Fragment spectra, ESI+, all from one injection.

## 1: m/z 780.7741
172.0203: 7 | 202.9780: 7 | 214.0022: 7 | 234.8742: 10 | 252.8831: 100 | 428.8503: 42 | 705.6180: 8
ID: No confident match or formula. Retention 16.6 min. Collision energy 40.

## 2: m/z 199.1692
69.0699: 100 C5H9+ (C7H14O2 lost) | 83.0856: 11 C6H11+ (C6H12O2 lost) | 100.0762: 10 | 111.0439: 13 | 111.1168: 57 C8H15+ (C4H8O2 lost) | 158.1548: 12 | 163.0047: 12 | 180.9422: 84
ID: Composition C12H23O2+; not identified further. Confidence 0.97. Retention 16.6 min. Collision energy 40.

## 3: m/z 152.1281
54.9014: 4 | 57.0335: 6 C3H5O+ (C3H13NO2 lost) | 59.0493: 100 C3H7O+ (C3H11NO2 lost) | 73.0296: 5 | 73.0647: 88 C4H9O+ (C2H9NO2 lost) | 74.0951: 5 | 89.0596: 30 C4H9O2+ (C2H9NO lost) | 117.0910: 18 C6H13O2+ (H2O + NH3 lost) | 135.1015: 34 C6H15O3+ (NH3 lost)
ID: C6H18NO3+; most likely C6H14O3 as [M+NH4]+. No structure assigned. Confidence 0.95. Retention 16.6 min. Collision energy 40.

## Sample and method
MS platform: Thermo Q Exactive HF-X Orbitrap
Run details: run type: pooled QC; method: data-dependent MS/MS, positive mode; material: Brain; chromatography: HILIC; SeQuant ZIC- pHILIC (150 x 2.1mm,5um)
Study: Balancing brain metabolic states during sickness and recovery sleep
